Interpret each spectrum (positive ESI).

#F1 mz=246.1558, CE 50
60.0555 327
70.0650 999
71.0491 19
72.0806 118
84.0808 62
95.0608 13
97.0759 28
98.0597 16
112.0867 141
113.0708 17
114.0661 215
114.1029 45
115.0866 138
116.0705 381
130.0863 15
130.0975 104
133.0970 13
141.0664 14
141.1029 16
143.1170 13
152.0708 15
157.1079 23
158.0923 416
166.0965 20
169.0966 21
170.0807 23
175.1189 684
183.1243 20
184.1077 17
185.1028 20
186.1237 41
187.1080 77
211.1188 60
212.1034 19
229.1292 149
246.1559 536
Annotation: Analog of Valylarginine (CC(C)C(N)C(=O)NC(CCCN=C(N)N)C(=O)O); mass difference -28.0313, -C2H4. 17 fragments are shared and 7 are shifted. Formula C9H19N5O3, [M+H]+. Treat the relationship as a lead only. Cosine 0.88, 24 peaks. It comes off at 13.7 min.
Peaks: 246.1559: C9H20N5O3+ precursor; 229.1292: C9H17N4O3+ (loss of NH3); 211.1188: C9H15N4O2+ (loss of H2O + NH3); 187.1080: C8H15N2O3+ (loss of CH5N3); 186.1237: C8H16N3O2+ (loss of CH4N2O); 185.1028: C7H13N4O2+ (loss of C2H7NO); 183.1243: C8H15N4O+ (loss of CH5NO2); 175.1189: C6H15N4O2+ (loss of C3H5NO); 169.0966: C8H13N2O2+ (loss of CH7N3O); 158.0923: C6H12N3O2+ (loss of C3H8N2O); 157.1079: C6H13N4O+ (loss of C3H7NO2); 133.0970: C5H13N2O2+ (loss of C4H7N3O); 130.0975: C5H12N3O+ (loss of C4H8N2O2); 116.0705: C5H10NO2+ (loss of C4H10N4O); 115.0866: C5H11N2O+ (loss of C4H9N3O2); 114.1029: C5H12N3+ (loss of C4H8N2O3); 114.0661: C4H8N3O+ (loss of C5H12N2O2); 113.0708: C5H9N2O+ (loss of C4H11N3O2); 112.0867: C5H10N3+ (loss of C4H10N2O3); 98.0597: C5H8NO+ (loss of C4H12N4O2); 84.0808: C5H10N+ (loss of C4H10N4O3); 72.0806: C4H10N+ (loss of C5H10N4O3); 70.0650: C4H8N+ (loss of C5H12N4O3)

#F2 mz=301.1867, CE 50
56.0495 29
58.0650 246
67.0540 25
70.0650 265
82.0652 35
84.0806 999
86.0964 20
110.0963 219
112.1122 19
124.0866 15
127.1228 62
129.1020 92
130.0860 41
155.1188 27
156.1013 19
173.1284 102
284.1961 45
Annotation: Likely formula C13H24N4O4 ([M+H]+, ion C13H25N4O4+). It comes off at 13.7 min.
Peaks: 173.1284: C8H17N2O2+ (loss of C5H8N2O2); 130.0860: C6H12NO2+ (loss of C7H13N3O2); 129.1020: C6H13N2O+ (loss of C7H12N2O3); 127.1228: C7H15N2+ (loss of C6H10N2O4); 110.0963: C7H12N+ (loss of C6H13N3O4); 84.0806: C5H10N+; 70.0650: C4H8N+; 58.0650: C3H8N+

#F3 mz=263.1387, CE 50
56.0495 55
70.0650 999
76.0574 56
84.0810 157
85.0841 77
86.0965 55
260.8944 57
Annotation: Likely formula C14H18N2O3 ([M+H]+, ion C14H19N2O3+). It comes off at 13.7 min.
Peaks: 86.0965: C5H12N+ (loss of C9H7NO3); 84.0810: C5H10N+ (loss of C9H9NO3); 70.0650: C4H8N+ (loss of C10H11NO3); 56.0495: C3H6N+
Ranked candidates for C14H18N2O3 [M+H]+: Prolylyphenylalanine, O=C(O)C(Cc1ccccc1)NC(=O)C1CCCN1 (0.16); none of these (0.84)

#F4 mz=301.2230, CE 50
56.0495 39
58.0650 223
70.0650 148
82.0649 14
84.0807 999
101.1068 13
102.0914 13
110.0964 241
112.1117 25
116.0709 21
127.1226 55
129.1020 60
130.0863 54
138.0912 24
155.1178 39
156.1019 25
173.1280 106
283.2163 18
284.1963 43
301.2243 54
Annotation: Likely formula C14H28N4O3 ([M+H]+, ion C14H29N4O3+). It comes off at 13.7 min.
Peaks: 301.2243: C14H29N4O3+ precursor; 284.1963: C14H26N3O3+ (loss of NH3); 173.1280: C8H17N2O2+ (loss of C6H12N2O); 130.0863: C6H12NO2+ (loss of C8H17N3O); 129.1020: C6H13N2O+ (loss of C8H16N2O2); 127.1226: C7H15N2+ (loss of C7H14N2O3); 110.0964: C7H12N+ (loss of C7H17N3O3); 84.0807: C5H10N+; 70.0650: C4H8N+; 58.0650: C3H8N+

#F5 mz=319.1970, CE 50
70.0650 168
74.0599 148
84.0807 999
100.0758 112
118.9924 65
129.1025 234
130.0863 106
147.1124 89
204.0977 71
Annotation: Likely formula C13H26N4O5 ([M+H]+, ion C13H27N4O5+). It comes off at 13.7 min.
Peaks: 204.0977: C7H14N3O4+ (loss of C6H13NO); 147.1124: C6H15N2O2+ (loss of C7H12N2O3); 130.0863: C6H12NO2+ (loss of C7H15N3O3); 129.1025: C6H13N2O+ (loss of C7H14N2O4); 100.0758: C5H10NO+; 84.0807: C5H10N+; 74.0599: C3H8NO+; 70.0650: C4H8N+

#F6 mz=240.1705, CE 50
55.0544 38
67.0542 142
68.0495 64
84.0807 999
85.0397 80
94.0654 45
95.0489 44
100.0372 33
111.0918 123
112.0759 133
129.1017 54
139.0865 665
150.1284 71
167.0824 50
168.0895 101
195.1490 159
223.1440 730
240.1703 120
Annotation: The ion is C12H22N3O2+. It comes off at 13.7 min.
Peaks: 240.1703: C12H22N3O2+ precursor; 223.1440: C12H19N2O2+ (loss of NH3); 195.1490: C11H19N2O+ (loss of CH3NO); 168.0895: C8H12N2O2+•; 150.1284: C10H16N+ (loss of C2H6N2O2); 139.0865: C7H11N2O+ (loss of C5H11NO); 129.1017: C6H13N2O+ (loss of C6H9NO); 112.0759: C6H10NO+ (loss of C6H12N2O); 111.0918: C6H11N2+ (loss of C6H11NO2); 95.0489: C6H7O+ (loss of C6H15N3O); 94.0654: C6H8N+ (loss of C6H14N2O2); 85.0397: C3H5N2O+ (loss of C9H17NO); 84.0807: C5H10N+ (loss of C7H12N2O2); 68.0495: C4H6N+ (loss of C8H16N2O2); 67.0542: C5H7+ (loss of C7H15N3O2)

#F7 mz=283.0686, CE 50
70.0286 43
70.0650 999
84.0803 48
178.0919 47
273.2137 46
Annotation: The ion is C10H16KN2O5+. Another ion of the same compound would help confirm this. It comes off at 13.8 min.
Peaks: 84.0803: C5H10N+ (loss of C5H6KNO5); 70.0650: C4H8N+; 70.0286: C3H4NO+

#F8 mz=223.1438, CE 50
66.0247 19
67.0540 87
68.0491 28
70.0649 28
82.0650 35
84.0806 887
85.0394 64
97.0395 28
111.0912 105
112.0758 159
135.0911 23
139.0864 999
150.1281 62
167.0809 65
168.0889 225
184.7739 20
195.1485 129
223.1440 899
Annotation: The ion is C12H19N2O2+. It comes off at 13.8 min.
Peaks: 223.1440: C12H19N2O2+ precursor; 195.1485: C11H19N2O+ (loss of CO); 168.0889: C8H12N2O2+•; 167.0809: C8H11N2O2+ (loss of C4H8); 150.1281: C10H16N+ (loss of C2H3NO2); 139.0864: C7H11N2O+ (loss of C5H8O); 112.0758: C6H10NO+ (loss of C6H9NO); 111.0912: C6H11N2+ (loss of C6H8O2); 85.0394: C3H5N2O+ (loss of C9H14O); 84.0806: C5H10N+ (loss of C7H9NO2); 67.0540: C5H7+ (loss of C7H12N2O2)

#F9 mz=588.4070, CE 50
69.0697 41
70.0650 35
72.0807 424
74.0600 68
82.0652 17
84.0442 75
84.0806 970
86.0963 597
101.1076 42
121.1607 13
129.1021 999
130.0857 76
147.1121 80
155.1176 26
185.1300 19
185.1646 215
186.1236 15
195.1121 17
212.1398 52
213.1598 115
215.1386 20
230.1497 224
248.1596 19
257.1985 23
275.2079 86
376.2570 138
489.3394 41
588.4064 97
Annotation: Likely formula C27H53N7O7 ([M+H]+, ion C27H54N7O7+). Likely class: Polypeptides. It comes off at 13.8 min.
Peaks: 588.4064: C27H54N7O7+ precursor; 489.3394: C22H45N6O6+ (loss of C5H9NO); 275.2079: C12H27N4O3+; 230.1497: C10H20N3O3+; 213.1598: C11H21N2O2+; 212.1398: C10H18N3O2+; 185.1646: C10H21N2O+; 147.1121: C6H15N2O2+; 130.0857: C6H12NO2+; 129.1021: C6H13N2O+; 101.1076: C5H13N2+; 86.0963: C5H12N+; 84.0806: C5H10N+; 84.0442: C4H6NO+; 74.0600: C3H8NO+; 72.0807: C4H10N+; 69.0697: C5H9+
Ranked candidates for C27H53N7O7 [M+H]+: CCC(C)C(NC(=O)C(N)C(C)C)C(=O)NC(C(=O)NC(CCCCN)C(=O)NC(CCCCN)C(=O)O)C(C)O (in silico) (0.15); none of these (0.85)

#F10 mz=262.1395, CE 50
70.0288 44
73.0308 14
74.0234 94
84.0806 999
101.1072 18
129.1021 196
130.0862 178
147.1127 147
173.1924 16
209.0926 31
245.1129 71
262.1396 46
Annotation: Likely formula C10H19N3O5 ([M+H]+, ion C10H20N3O5+). Likely class: Carboxylic acids and derivatives. It comes off at 13.8 min.
Peaks: 262.1396: C10H20N3O5+ precursor; 245.1129: C10H17N2O5+ (loss of NH3); 147.1127: C6H15N2O2+ (loss of C4H5NO3); 130.0862: C6H12NO2+ (loss of C4H8N2O3); 129.1021: C6H13N2O+ (loss of C4H7NO4); 84.0806: C5H10N+ (loss of C5H10N2O5); 74.0234: C2H4NO2+ (loss of C8H16N2O3); 70.0288: C3H4NO+ (loss of C7H16N2O4)
Ranked candidates for C10H19N3O5 [M+H]+: Aspartylysine, NCCCCC(NC(=O)CC(N)C(=O)O)C(=O)O (0.48); Alpha-Aspartyl-lysine, NCCCCC(NC(=O)C(N)CC(=O)O)C(=O)O (0.03); none of these (0.49)

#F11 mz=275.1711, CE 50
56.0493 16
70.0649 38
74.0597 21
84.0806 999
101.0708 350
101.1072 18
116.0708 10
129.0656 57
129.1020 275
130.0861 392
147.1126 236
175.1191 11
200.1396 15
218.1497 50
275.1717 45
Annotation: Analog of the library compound (NC(CCCCNC(=O)CCC(N)C(=O)O)C(=O)O); mass difference -0.9840, +HN -O. (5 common, 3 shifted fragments) Formula C11H22N4O4, [M+H]+. The link is tentative. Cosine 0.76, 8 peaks. It comes off at 13.8 min.
Peaks: 275.1717: C11H23N4O4+ precursor; 147.1126: C6H15N2O2+ (loss of C5H8N2O2); 130.0861: C6H12NO2+ (loss of C5H11N3O2); 129.1020: C6H13N2O+ (loss of C5H10N2O3); 129.0656: C5H9N2O2+ (loss of C6H14N2O2); 101.1072: C5H13N2+ (loss of C6H10N2O4); 101.0708: C4H9N2O+ (loss of C7H14N2O3); 84.0806: C5H10N+ (loss of C6H13N3O4); 70.0649: C4H8N+; 56.0493: C3H6N+

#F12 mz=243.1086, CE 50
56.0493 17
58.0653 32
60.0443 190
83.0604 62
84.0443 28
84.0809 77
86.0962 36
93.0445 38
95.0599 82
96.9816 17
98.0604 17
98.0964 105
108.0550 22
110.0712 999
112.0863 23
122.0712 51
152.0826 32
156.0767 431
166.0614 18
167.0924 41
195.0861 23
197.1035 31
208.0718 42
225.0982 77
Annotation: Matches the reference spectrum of Ser-His. Formula C9H14N4O4, ion [M+H]+, structure NC(CO)C(=O)NC(Cc1cnc[nH]1)C(=O)O. Isomers are not excluded. Belongs to Carboxylic acids and derivatives. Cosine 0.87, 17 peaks. It comes off at 13.8 min.
Peaks: 225.0982: C9H13N4O3+ (loss of H2O); 208.0718: C9H10N3O3+ (loss of H2O + NH3); 197.1035: C8H13N4O2+ (loss of CH2O2); 167.0924: C7H11N4O+ (loss of C2H4O3); 166.0614: C7H8N3O2+ (loss of C2H7NO2); 156.0767: C6H10N3O2+ (piece *NC(Cc1cnc[nH]1)C(=O)O); 152.0826: C7H10N3O+ (loss of C2H5NO3); 122.0712: C6H8N3+ (loss of C3H7NO4); 112.0863: C5H10N3+ (loss of C4H5NO4); 110.0712: C5H8N3+ histidine immonium; 108.0550: C5H6N3+ (loss of C4H9NO4); 95.0599: C5H7N2+ (loss of C4H8N2O4); 93.0445: C5H5N2+ (loss of C4H10N2O4); 83.0604: C4H7N2+ (piece *Cc1cnc[nH]1); 60.0443: C2H6NO+ (loss of C7H9N3O3); 56.0493: C3H6N+ (loss of C6H9N3O4)

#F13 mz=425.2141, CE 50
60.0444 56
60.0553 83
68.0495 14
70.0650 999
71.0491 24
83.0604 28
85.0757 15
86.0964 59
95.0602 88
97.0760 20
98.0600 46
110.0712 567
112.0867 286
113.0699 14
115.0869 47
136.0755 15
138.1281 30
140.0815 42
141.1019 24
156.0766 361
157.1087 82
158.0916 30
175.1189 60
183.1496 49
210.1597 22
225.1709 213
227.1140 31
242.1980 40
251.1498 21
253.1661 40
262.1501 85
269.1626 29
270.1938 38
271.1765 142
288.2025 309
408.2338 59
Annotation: Likely formula C18H28N6O6 ([M+H]+, ion C18H29N6O6+). It comes off at 13.9 min.
Peaks: 288.2025: C12H26N5O3+ (loss of C6H3NO3); 271.1765: C12H23N4O3+ (loss of C6H6N2O3); 262.1501: C9H20N5O4+ (loss of C9H9NO2); 253.1661: C12H21N4O2+ (loss of C6H8N2O4); 225.1709: C11H21N4O+; 183.1496: C10H19N2O+; 175.1189: C6H15N4O2+; 157.1087: C6H13N4O+; 156.0766: C6H10N3O2+; 140.0815: C6H10N3O+; 115.0869: C5H11N2O+; 112.0867: C5H10N3+; 110.0712: C5H8N3+; 98.0600: C5H8NO+; 95.0602: C5H7N2+; 86.0964: C5H12N+; 70.0650: C4H8N+; 60.0444: C2H6NO+

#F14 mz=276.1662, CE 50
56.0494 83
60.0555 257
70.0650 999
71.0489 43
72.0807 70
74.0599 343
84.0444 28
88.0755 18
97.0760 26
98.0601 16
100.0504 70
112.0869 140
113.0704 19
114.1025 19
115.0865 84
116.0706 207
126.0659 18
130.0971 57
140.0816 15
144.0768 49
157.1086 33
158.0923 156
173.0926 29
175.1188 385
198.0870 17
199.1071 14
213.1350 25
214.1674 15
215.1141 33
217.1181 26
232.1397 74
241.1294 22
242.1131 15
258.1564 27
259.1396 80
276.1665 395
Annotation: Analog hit: Valylarginine | CC(C)C(N)C(=O)NC(CCCN=C(N)N)C(=O)O | [M+H]+ | delta +1.9793 | +O -CH2. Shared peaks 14, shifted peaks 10. That gives C10H21N5O4 ([M+H]+). The formula is firmer than the structure. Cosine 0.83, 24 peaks. It comes off at 13.9 min.
Peaks: 276.1665: C10H22N5O4+ precursor; 259.1396: C10H19N4O4+ (loss of NH3); 258.1564: C10H20N5O3+ (loss of H2O); 241.1294: C10H17N4O3+ (loss of H2O + NH3); 217.1181: C9H17N2O4+ (loss of CH5N3); 213.1350: C9H17N4O2+ (loss of CH5NO2); 199.1071: C9H15N2O3+ (loss of CH7N3O); 175.1188: C6H15N4O2+ (loss of C4H7NO2); 158.0923: C6H12N3O2+ (loss of C4H10N2O2); 157.1086: C6H13N4O+ (loss of C4H9NO3); 144.0768: C5H10N3O2+ (loss of C5H12N2O2); 140.0816: C6H10N3O+ (loss of C4H12N2O3); 130.0971: C5H12N3O+ (loss of C5H10N2O3); 116.0706: C5H10NO2+ (loss of C5H12N4O2); 115.0865: C5H11N2O+ (loss of C5H11N3O3); 114.1025: C5H12N3+ (loss of C5H10N2O4); 113.0704: C5H9N2O+ (loss of C5H13N3O3); 112.0869: C5H10N3+ (loss of C5H12N2O4); 98.0601: C5H8NO+ (loss of C5H14N4O3); 88.0755: C4H10NO+ (loss of C6H12N4O3); 74.0599: C3H8NO+; 72.0807: C4H10N+; 70.0650: C4H8N+

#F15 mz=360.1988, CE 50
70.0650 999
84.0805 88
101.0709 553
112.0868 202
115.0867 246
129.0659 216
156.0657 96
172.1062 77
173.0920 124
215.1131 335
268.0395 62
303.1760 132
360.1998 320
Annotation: Likely formula C13H25N7O5 ([M+H]+, ion C13H26N7O5+). It comes off at 13.9 min.
Peaks: 360.1998: C13H26N7O5+ precursor; 215.1131: C8H15N4O3+ (loss of C5H11N3O2); 173.0920: C7H13N2O3+ (loss of C6H13N5O2); 156.0657: C7H10NO3+; 129.0659: C5H9N2O2+; 115.0867: C5H11N2O+; 112.0868: C5H10N3+; 101.0709: C4H9N2O+; 84.0805: C5H10N+; 70.0650: C4H8N+

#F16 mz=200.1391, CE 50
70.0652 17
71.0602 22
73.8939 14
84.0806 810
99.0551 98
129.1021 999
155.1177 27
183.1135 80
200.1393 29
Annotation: The ion is C9H18N3O2+. It comes off at 13.9 min.
Peaks: 200.1393: C9H18N3O2+ precursor; 183.1135: C9H15N2O2+ (loss of NH3); 129.1021: C6H13N2O+ (loss of C3H5NO); 99.0551: C4H7N2O+ (loss of C5H11NO); 84.0806: C5H10N+ (loss of C4H8N2O2)

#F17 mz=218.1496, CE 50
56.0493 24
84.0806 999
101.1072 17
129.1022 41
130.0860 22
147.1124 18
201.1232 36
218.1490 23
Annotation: The ion is C9H20N3O3+. Likely class: Carboxylic acids and derivatives. It comes off at 14.0 min.
Peaks: 218.1490: C9H20N3O3+ precursor; 129.1022: C6H13N2O+ (loss of C3H7NO2); 84.0806: C5H10N+ (loss of C4H10N2O3)

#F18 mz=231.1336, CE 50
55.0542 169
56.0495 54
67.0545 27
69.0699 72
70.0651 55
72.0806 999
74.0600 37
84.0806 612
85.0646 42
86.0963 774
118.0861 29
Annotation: The ion is C10H19N2O4+. Likely class: Carboxylic acids and derivatives. It comes off at 14.0 min.
Peaks: 86.0963: C5H12N+ (loss of C5H7NO4); 85.0646: C5H9O+ (loss of C5H10N2O3); 84.0806: C5H10N+ (loss of C5H9NO4); 72.0806: C4H10N+ (loss of C6H9NO4); 70.0651: C4H8N+ (loss of C6H11NO4); 69.0699: C5H9+ (loss of C5H10N2O4); 56.0495: C3H6N+ (loss of C7H13NO4); 55.0542: C4H7+ (loss of C6H12N2O4)

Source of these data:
Instrument: Thermo Orbitrap Exploris 240
This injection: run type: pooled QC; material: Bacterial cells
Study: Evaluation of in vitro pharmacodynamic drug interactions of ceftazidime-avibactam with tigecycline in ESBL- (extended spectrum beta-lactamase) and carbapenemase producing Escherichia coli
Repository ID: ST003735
